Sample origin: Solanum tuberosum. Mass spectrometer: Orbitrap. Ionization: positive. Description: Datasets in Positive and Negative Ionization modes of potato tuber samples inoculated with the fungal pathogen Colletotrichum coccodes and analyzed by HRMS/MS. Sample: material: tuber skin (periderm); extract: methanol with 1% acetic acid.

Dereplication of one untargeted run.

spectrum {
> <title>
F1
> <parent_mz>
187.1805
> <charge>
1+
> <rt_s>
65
55.9353,25
71.0863,10 C5H11+ (C5H12N2O lost)
72.0815,57 C4H10N+ (C6H13NO lost)
72.9377,3
84.9602,3
90.9483,9
99.0809,17 C6H11O+ (C4H12N2 lost)
105.9351,3
108.9583,3
116.1074,3
116.9523,3
118.9674,9
119.9753,15
123.9454,15
125.9612,3
128.1071,4
128.9507,5
131.9741,3
134.9626,4
135.9454,4
136.9528,7
137.0596,4
146.9610,11
153.9561,5
163.9404,10
170.1538,100 C10H20NO+ (NH3 lost)
181.9505,13
187.1803,30 C10H23N2O+ (precursor)
}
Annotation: Ion C10H23N2O+, likely [M+H]+ of C10H22N2O; structure open.

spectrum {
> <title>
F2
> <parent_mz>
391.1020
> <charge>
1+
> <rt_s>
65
57.0708,3
71.0863,5 C5H11+
86.9603,3
95.0499,5 C6H7O+
102.1140,3
107.0494,8 C7H7O+
133.0283,6 C8H5O2+
135.0445,8 C8H7O2+
137.0597,8 C8H9O2+
149.0233,31 C8H5O3+
149.0605,5 C9H9O2+
150.0676,5
151.0392,100 C8H7O3+
153.0549,10 C8H9O3+
163.0390,6 C9H7O3+
165.0550,6 C9H9O3+
166.0625,5
167.0335,4 C8H7O4+
167.0708,8 C9H11O3+
178.0623,38 C10H10O3+•
193.0498,30 C10H9O4+ (C9H10O5 lost)
195.0651,10 C10H11O4+ (C9H8O5 lost)
196.0734,22 C10H12O4+•
203.0336,6 C11H7O4+ (C8H12O5 lost)
217.1225,3
302.0257,3
349.0811,3
391.1019,14 C19H19O9+ (precursor)
}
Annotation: Ion formula probably C19H19O9+.

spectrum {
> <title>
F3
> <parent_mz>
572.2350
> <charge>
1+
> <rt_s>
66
50.9945,3
85.0297,3
88.0692,3
137.0599,100 C8H9O2+
163.0764,5 C10H11O2+
175.0755,4
191.0709,4 C11H11O3+
253.0869,5 C16H13O3+
265.0856,6 C17H13O3+
267.0998,5
277.0857,6 C18H13O3+
297.1132,6 C18H17O4+
309.1125,14 C19H17O4+
327.1231,7
345.1335,51 C19H21O6+
345.6932,3
357.8161,3
364.0801,3
416.0603,3
416.2549,4
453.4470,4
}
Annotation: Ion C26H38NO13+, likely [M+NH4]+ of C26H34O13; structure open.
Ranked candidates for C26H34O13 [M+NH4]+: 6% COc1cc(C2OCC(O)(Cc3ccc(OC4OC(CO)C(O)C(O)C4O)c(OC)c3)C2(O)CO)ccc1O | 4% COc1cc(CC2(O)COC(c3ccc(OC4OC(CO)C(O)C(O)C4O)c(OC)c3)C2(O)CO)ccc1O | 90% none of these

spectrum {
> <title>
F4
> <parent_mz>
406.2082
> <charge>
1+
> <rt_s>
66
69.0342,11 C4H5O+
71.0499,22 C4H7O+
85.0290,27 C4H5O2+
85.0654,62 C5H9O+
97.0287,9 C5H5O2+
105.0701,13 C8H9+
107.0857,13 C8H11+
119.0856,34 C9H11+
121.0283,9 C7H5O2+
121.1013,10 C9H13+
131.0854,34 C10H11+
133.1013,24 C10H13+
135.1165,9 C10H15+
145.1005,19
147.1171,10 C11H15+
149.0958,30 C10H13O+
163.1115,12 C11H15O+
165.0907,8 C10H13O2+
167.1061,17 C10H15O2+
173.1322,9 C13H17+
175.1478,73 C13H19+
191.1063,45 C12H15O2+
191.1431,21 C13H19O+
209.1170,47 C12H17O3+ (C6H15NO6 lost)
209.1535,9 C13H21O2+ (C5H11NO7 lost)
227.1273,100 C12H19O4+ (C6H13NO5 lost)
237.0269,15
303.0490,27
}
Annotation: Ion C18H32NO9+, likely [M+NH4]+ of C18H28O9; structure open. Class: Fatty Acyls.

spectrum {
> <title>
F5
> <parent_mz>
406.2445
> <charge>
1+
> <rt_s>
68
55.0552,6 C4H7+
83.0499,9 C5H7O+
83.0863,14 C6H11+
85.0289,9 C4H5O2+
95.0861,10 C7H11+
97.0654,13 C6H9O+
107.0862,12 C8H11+
109.0655,13 C7H9O+
109.1017,21 C8H13+
119.0859,8 C9H11+
121.0285,10 C7H5O2+
121.1016,21 C9H13+
125.0963,9 C8H13O+
131.0854,9 C10H11+
133.1014,38 C10H13+
147.1168,10 C11H15+
149.1331,9 C11H17+
151.1122,20 C10H15O+
153.0917,7 C9H13O2+
167.1431,23 C11H19O+
173.1328,23 C13H17+
175.1481,16 C13H19+
176.2025,7
191.1438,20 C13H19O+
200.9669,6
209.1538,100 C13H21O2+ (C6H15NO6 lost)
227.1650,17 C13H23O3+ (C6H13NO5 lost)
266.8131,6
}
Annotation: Ion C19H36NO8+, likely [M+NH4]+ of C19H32O8; structure open. Class: Prenol lipids.

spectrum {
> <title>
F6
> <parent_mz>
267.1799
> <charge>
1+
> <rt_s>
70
59.0499,72 C3H7O+
60.0650,4
87.0443,4
89.0602,100 C4H9O2+ (C8H18O4 lost)
103.0756,23 C5H11O2+ (C7H16O4 lost)
107.0705,4 C4H11O3+ (C8H16O3 lost)
112.1127,5
123.0442,25 C7H7O2+ (C5H20O4 lost)
124.0473,8
129.1389,5
133.0858,18 C6H13O3+ (C6H14O3 lost)
147.1013,15 C7H15O3+ (C5H12O3 lost)
207.0287,9
220.9058,3
222.1124,5
223.1166,5
}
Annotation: Ion C12H27O6+, likely [M+H]+ of C12H26O6; structure open.
Ranked candidates for C12H26O6 [M+H]+: 8% CC(O)COCCOCCOCCOCC(C)O | 5% CC(CO)OCCOCCOCCOC(C)CO | 5% OCCCOCCOCCOCCOCCCO | 4% CC(CO)OCC(C)OCCOCCOCCO (in silico) | 3% CC(O)COC(C)COCCOCCOCCO (in silico) | 75% none of these

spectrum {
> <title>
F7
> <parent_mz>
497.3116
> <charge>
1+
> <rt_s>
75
55.0700,2
58.0658,3
72.0816,3
84.0814,6 C5H10N+
91.9622,7
100.0761,6 C5H10NO+
103.0542,4 C8H7+
112.1124,13 C7H14N+
123.0440,20 C7H7O2+
129.1383,7 C7H17N2+
131.0489,27 C9H7O+
165.0544,17 C9H9O3+
177.0538,4
188.1063,41 C10H12N4+•
204.0102,3
221.1284,8 C12H17N2O2+
222.1121,100 C12H16NO3+
222.1341,6
259.1803,22 C16H23N2O+
293.1851,40
497.3116,90 C28H41N4O4+ (precursor)
}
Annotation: Ion C28H41N4O4+, likely [M+H]+ of C28H40N4O4; structure open.
Ranked candidates for C28H40N4O4 [M+H]+: 14% O=C(C=Cc1ccccc1)NCCCNCCCCNCCCNC(=O)CCc1ccc(O)c(O)c1 (in silico) | 86% none of these

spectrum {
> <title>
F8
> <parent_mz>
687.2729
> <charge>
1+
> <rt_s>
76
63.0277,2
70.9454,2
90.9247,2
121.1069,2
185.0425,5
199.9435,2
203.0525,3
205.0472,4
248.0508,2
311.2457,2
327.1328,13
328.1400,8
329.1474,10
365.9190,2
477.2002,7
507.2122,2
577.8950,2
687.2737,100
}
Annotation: Unknown.

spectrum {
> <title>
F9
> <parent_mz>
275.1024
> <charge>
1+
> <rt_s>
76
74.0245,4
102.0636,4
142.0654,10 C10H8N+ (C4H7NO4 lost)
170.0602,100 C11H8NO+ (C3H7NO3 lost)
202.0866,65 C12H12NO2+ (C2H3NO2 lost)
270.8693,4
}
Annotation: Ion C14H15N2O4+, likely [M+H]+ of C14H14N2O4; structure open.
Ranked candidates for C14H14N2O4 [M+H]+: 19% COC(=O)C1NC(C(=O)O)Cc2c1[nH]c1ccccc21 (in silico) | 81% none of these

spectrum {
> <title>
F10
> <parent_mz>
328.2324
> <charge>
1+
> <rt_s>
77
56.9656,9
59.0500,34 C3H7O+
87.0445,5 C4H7O2+
89.0602,100 C4H9O2+
101.0597,4 C5H9O2+
103.0756,11 C5H11O2+
116.9862,5
133.0859,40 C6H13O3+ (C8H21NO4 lost)
147.1019,16 C7H15O3+ (C7H19NO4 lost)
161.1165,3
172.8551,3
175.0642,9
177.1116,5 C8H17O4+ (C6H17NO3 lost)
191.0583,2
191.1277,8
193.0748,3
201.0430,6
209.1382,3
212.0714,2
219.0531,6
237.0638,10
305.0512,3
311.2054,57
}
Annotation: Ion C14H34NO7+, likely [M+NH4]+ of C14H30O7; structure open.
Ranked candidates for C14H30O7 [M+NH4]+: 10% OCCCOCCOCCOCCOCCOCCCO | 5% OCCCOCCCOCCOCCOCCOCCO (in silico) | 4% CC(O)COC(C)COCCOCCOCCOCCO (in silico) | 81% none of these

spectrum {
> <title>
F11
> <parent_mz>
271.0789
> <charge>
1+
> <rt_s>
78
82.9175,4
123.0919,7
127.0003,22 C3H4NaO4+ (C7H12O3 lost)
167.0676,6 C7H12NaO3+ (C3H4O4 lost)
209.0787,6 C9H14NaO4+ (CH2O3 lost)
225.0735,16 C9H14NaO5+ (CH2O2 lost)
271.0785,100 C10H16NaO7+ (precursor)
}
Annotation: Ion C10H16NaO7+, likely [M+Na]+ of C10H16O7; structure open.

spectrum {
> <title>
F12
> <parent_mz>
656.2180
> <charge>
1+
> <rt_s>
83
57.9617,3
97.0288,100 C5H5O2+
97.9362,4
145.0284,17 C9H5O2+
149.0234,8 C8H5O3+
167.0337,59 C8H7O4+
177.0545,94 C10H9O3+
189.0908,10 C12H13O2+
199.0752,6 C13H11O2+
200.8758,4
201.0539,4
217.0862,10 C13H13O3+
227.0695,7
245.0800,16
256.0612,4
273.0746,6
291.0874,35 C15H15O6+
298.1065,6
309.0959,12
315.1331,5
323.0902,27
481.1968,17 C23H31NO10+•
611.3030,7
}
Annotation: Ion C29H38NO16+, likely [M+NH4]+ of C29H34O16; structure open.
Ranked candidates for C29H34O16 [M+NH4]+: 9% COc1cc(C=CC(=O)OCC2(O)COC(OC3C(Oc4ccc(C(=O)O)cc4OC)OC(CO)C(O)C3O)C2O)ccc1O (in silico) | 8% COc1cc(C=CC(=O)OCC2(O)COC(OCC3OC(Oc4ccc(C(=O)O)cc4OC)C(O)C(O)C3O)C2O)ccc1O (in silico) | 83% none of these

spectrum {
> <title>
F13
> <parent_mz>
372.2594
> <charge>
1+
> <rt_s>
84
59.0500,24 C3H7O+
87.0445,7 C4H7O2+
89.0603,100 C4H9O2+
91.9630,3
101.0600,3
103.0760,14 C5H11O2+
107.0707,5 C4H11O3+
133.0860,40 C6H13O3+
147.1017,11 C7H15O3+
177.1122,8 C8H17O4+ (C8H21NO4 lost)
191.1273,4 C9H19O4+ (C7H19NO4 lost)
241.3006,2
297.1911,3
339.2266,3
355.2322,37 C16H35O8+ (NH3 lost)
}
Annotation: Ion C16H38NO8+, likely [M+NH4]+ of C16H34O8; structure open.
Ranked candidates for C16H34O8 [M+NH4]+: 8% COCCOCCOCCOCCOCCOCCOCCOC | 6% CC(O)COC(C)COCCOCCOCCOCCOCCO (in silico) | 4% OCCCOCCOCCOCCOCCOCCOCCCO | 82% none of these

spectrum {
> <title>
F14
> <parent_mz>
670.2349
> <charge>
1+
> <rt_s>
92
71.0502,5 C4H7O+
85.0291,39 C4H5O2+
97.0290,21 C5H5O2+
99.0447,22 C5H7O2+
103.0394,64 C4H7O3+
109.0291,14 C6H5O2+
127.0393,81 C6H7O3+
137.0600,100 C8H9O2+
145.0497,39 C6H9O4+
149.0602,5 C9H9O2+
163.0601,19 C6H11O5+
181.0494,10 C9H9O4+
185.1480,5
238.9991,5
271.0822,7 C12H15O7+
289.0930,7 C12H17O8+
299.0914,40 C17H15O5+
307.1026,8 C12H19O9+
317.1015,36 C17H17O6+
329.1022,42 C18H17O6+
347.1136,22 C18H19O7+
515.8573,5
544.9244,5
569.1584,7
}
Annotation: Ion C30H40NO16+, likely [M+NH4]+ of C30H36O16; structure open.
Ranked candidates for C30H36O16 [M+NH4]+: 11% COc1cc(C2Oc3c(OC)cc(C(=O)O)cc3C2CO)ccc1OC1OC(COC(=O)CC(C)(O)CC(=O)O)C(O)C(O)C1O (in silico) | 89% none of these

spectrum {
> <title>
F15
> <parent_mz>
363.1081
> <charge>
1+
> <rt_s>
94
71.0137,5 C3H3O2+
100.1126,6
101.1161,6
107.0496,8 C7H7O+
121.0653,13 C8H9O+
123.0444,8 C7H7O2+
133.0292,5 C8H5O2+
135.0446,9 C8H7O2+
137.0603,7 C8H9O2+
147.0444,10 C9H7O2+
149.0602,37 C9H9O2+
150.0680,6
151.0393,100 C8H7O3+
153.0549,7 C8H9O3+
165.0554,7 C9H9O3+ (C9H10O5 lost)
167.0705,11 C9H11O3+ (C9H8O5 lost)
177.0559,5 C10H9O3+ (C8H10O5 lost)
178.0629,37 C10H10O3+•
181.1592,4
195.0650,8 C10H11O4+ (C8H8O4 lost)
196.0734,19 C10H12O4+•
313.0694,5
363.1069,10 C18H19O8+ (precursor)
}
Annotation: Ion C18H19O8+, likely [M+H]+ of C18H18O8; structure open.
Ranked candidates for C18H18O8 [M+H]+: 18% COc1cc(C(=O)C(CO)Oc2ccc(C(=O)O)cc2OC)ccc1O (in silico) | 82% none of these

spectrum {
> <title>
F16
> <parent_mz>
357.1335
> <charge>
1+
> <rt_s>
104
103.0549,8 C8H7+
105.0705,4
115.0546,4 C9H7+
131.0494,23 C9H7O+
133.0648,7 C9H9O+
137.0596,100 C8H9O2+
145.0284,10 C9H5O2+
151.0390,9 C8H7O3+
161.0592,13 C10H9O2+ (C10H12O4 lost)
163.0753,26 C10H11O2+ (C10H10O4 lost)
177.0540,20 C10H9O3+ (C10H12O3 lost)
187.0752,5 C12H11O2+ (C8H10O4 lost)
189.0543,28 C11H9O3+ (C9H12O3 lost)
194.9135,4
207.0651,64 C11H11O4+ (C9H10O2 lost)
215.0707,12 C13H11O3+ (C7H10O3 lost)
233.0817,8 C13H13O4+ (C7H8O2 lost)
339.1221,22 C20H19O5+ (H2O lost)
357.1332,8 C20H21O6+ (precursor)
}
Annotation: Composition C20H21O6+; not identified further.

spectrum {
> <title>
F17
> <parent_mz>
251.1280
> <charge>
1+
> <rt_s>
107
59.0500,11 C3H7O+ (C11H12O3 lost)
69.0709,5 C5H9+ (C9H10O4 lost)
79.0551,8 C6H7+ (C8H12O4 lost)
81.0705,7 C6H9+ (C8H10O4 lost)
91.0550,5 C7H7+ (C7H12O4 lost)
93.0704,10 C7H9+ (C7H10O4 lost)
95.0500,9 C6H7O+ (C8H12O3 lost)
95.0863,7 C7H11+ (C7H8O4 lost)
97.0652,5 C6H9O+ (C8H10O3 lost)
105.0706,18 C8H9+ (C6H10O4 lost)
107.0496,10 C7H7O+ (C7H12O3 lost)
107.0863,8 C8H11+ (C6H8O4 lost)
109.0650,6 C7H9O+ (C7H10O3 lost)
121.0651,11 C8H9O+ (C6H10O3 lost)
125.0604,7 C7H9O2+ (C7H10O2 lost)
137.0601,6 C8H9O2+ (C6H10O2 lost)
145.1017,40 C11H13+ (C3H6O4 lost)
159.1172,11 C12H15+ (C2H4O4 lost)
163.1119,100 C11H15O+ (C3H4O3 lost)
169.1016,6 C13H13+ (CH6O4 lost)
173.0966,22 C12H13O+ (C2H6O3 lost)
187.1120,28 C13H15O+ (CH2O2 + H2O lost)
191.1068,16 C12H15O2+ (C2H4O2 lost)
205.1229,11 C13H17O2+ (CH2O2 lost)
206.9823,6
215.1065,20 C14H15O2+ (2 H2O lost)
232.9287,7
233.1182,12 C14H17O3+ (H2O lost)
}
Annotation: Ion C14H19O4+, likely [M+H]+ of C14H18O4; structure open.

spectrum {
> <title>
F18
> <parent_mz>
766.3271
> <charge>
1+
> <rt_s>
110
85.0291,7 C4H5O2+
91.9701,8
107.0493,8 C7H7O+
131.0856,7 C10H11+
137.0598,26 C8H9O2+
149.0598,9 C9H9O2+
151.0751,15 C9H11O2+
157.0649,16 C11H9O+
159.0806,8 C11H11O+
161.0595,7 C10H9O2+
163.0753,11 C10H11O2+
167.0703,59 C9H11O3+
174.0668,8
175.0760,9 C11H11O2+
177.0545,34 C10H9O3+
181.0494,17 C9H9O4+
189.0908,33 C12H13O2+
201.0904,11
217.0853,20
219.1014,94 C13H15O3+
277.0869,6 C18H13O3+
321.1129,7 C20H17O4+
329.1370,6
355.1570,6
359.1497,8 C20H23O6+
371.1491,100 C21H23O6+
389.1577,13
551.2115,43 C27H35O12+
}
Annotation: Ion C37H52NO16+, likely [M+NH4]+ of C37H48O16; structure open.

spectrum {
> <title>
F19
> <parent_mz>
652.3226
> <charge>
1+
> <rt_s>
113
58.0662,2
61.9310,2
72.0816,12 C4H10N+
84.0816,5 C5H10N+
100.0764,7 C5H10NO+
112.1123,5 C7H14N+
123.0444,25 C7H7O2+
137.0597,31 C8H9O2+
165.0547,24 C9H9O3+
179.0711,4
199.0381,2
199.8047,3
221.1287,5 C12H17N2O2+
222.1127,100 C12H16NO3+
235.1444,4
236.1283,50 C13H18NO3+
250.1432,3
272.7720,2
293.1859,30 C16H25N2O3+
300.9733,2
307.2030,13 C17H27N2O3+
456.2507,15 C25H34N3O5+ (C10H12O4 lost)
470.2646,32 C26H36N3O5+ (C9H10O4 lost)
471.2474,5
474.2616,14 C25H36N3O6+ (C10H10O3 lost)
488.2767,15 C26H38N3O6+ (C9H8O3 lost)
493.7451,3
652.3227,81 C35H46N3O9+ (precursor)
}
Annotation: Ion C35H46N3O9+, likely [M+H]+ of C35H45N3O9; structure open.
Ranked candidates for C35H45N3O9 [M+H]+: 5% COc1cc(CCC(=O)NCCCCN(CCCNC(=O)CCc2ccc(O)c(O)c2)C(=O)CCc2ccc(O)c(O)c2)ccc1O (in silico) | 4% O=C(CCc1ccc(O)c(O)c1)NCCCCN(CCCNC(=O)CCc1ccc(O)c(O)c1)C(=O)CCCc1ccc(O)c(O)c1 (in silico) | 3% COc1cc(CCC(=O)N(CCCCNC(=O)CCc2ccc(O)c(O)c2)CCCNC(=O)CCc2ccc(O)c(O)c2)ccc1O (in silico) | 3% COc1cc(CCC(=O)NCCCN(CCCCNC(=O)CCc2ccc(O)c(O)c2)C(=O)CCc2ccc(O)c(O)c2)ccc1O (in silico) | 85% none of these

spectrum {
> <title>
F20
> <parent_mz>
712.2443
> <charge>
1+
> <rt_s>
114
53.0395,6 C4H5+
69.0342,12 C4H5O+
81.0341,17 C5H5O+
85.0290,25 C4H5O2+
97.0288,15 C5H5O2+
99.0444,20 C5H7O2+
103.0393,22 C4H7O3+
109.0287,49 C6H5O2+
127.0390,100 C6H7O3+
137.0595,39 C8H9O2+
145.0498,8 C6H9O4+
169.0498,8 C8H9O4+
181.0494,14 C9H9O4+
187.0600,22 C8H11O5+
205.0694,6
227.8284,5
229.0696,12
230.7365,5
232.7838,5
247.0823,9 C10H15O7+
299.0909,15 C17H15O5+
313.1087,11 C18H17O5+
317.1010,7
329.1002,10
331.1036,20 C14H19O9+
349.1112,7
}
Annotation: Ion C32H42NO17+, likely [M+NH4]+ of C32H38O17; structure open.

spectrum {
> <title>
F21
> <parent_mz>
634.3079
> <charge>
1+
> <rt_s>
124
81.0706,36 C6H9+
93.0703,33 C7H9+
95.0862,36 C7H11+
105.0702,25 C8H9+
107.0860,74 C8H11+
109.0656,23 C7H9O+
109.1015,38 C8H13+
119.0860,40 C9H11+
121.1013,40 C9H13+
133.1013,27 C10H13+
135.0807,44 C9H11O+
145.1012,21 C11H13+
147.1168,44 C11H15+
149.0965,25 C10H13O+
157.1011,20 C12H13+
159.1173,28 C12H15+
161.0964,35 C11H13O+
173.1326,20 C13H17+
175.1121,42 C12H15O+
185.1326,21 C14H17+
267.1753,25 C19H23O+
285.1842,36
295.1698,25 C20H23O2+
313.1787,32
349.2012,69 C20H29O5+
387.2154,39
405.2272,100 C23H33O6+
581.2579,30 C29H41O12+ (2 H2O + NH3 lost)
}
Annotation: Ion C29H48NO14+, likely [M+NH4]+ of C29H44O14; structure open.

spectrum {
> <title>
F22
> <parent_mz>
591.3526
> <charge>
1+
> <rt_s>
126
57.0343,4 C3H5O+
69.0344,11 C4H5O+
81.0707,9 C6H9+
85.0290,25 C4H5O2+
85.0653,6 C5H9O+
87.0446,5 C4H7O2+
93.0702,6 C7H9+
97.0289,7 C5H5O2+
105.0703,5 C8H9+
107.0861,9 C8H11+
109.1016,5 C8H13+
119.0856,4 C9H11+
125.0960,15 C8H13O+
127.0392,7 C6H7O3+
131.0853,5 C10H11+
133.1013,6 C10H13+
145.1015,6 C11H13+
147.1169,4 C11H15+
157.1010,7 C12H13+
159.1167,7 C12H15+
267.1739,4 C19H23O+
295.2053,5 C21H27O+
313.2166,4 C21H29O2+
393.2787,6 C27H37O2+ (C6H14O7 lost)
411.2897,6 C27H39O3+ (C6H12O6 lost)
429.3006,8 C27H41O4+ (C6H10O5 lost)
573.3434,22 C33H49O8+ (H2O lost)
591.3522,100 C33H51O9+ (precursor)
}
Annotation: Composition C33H51O9+; not identified further.
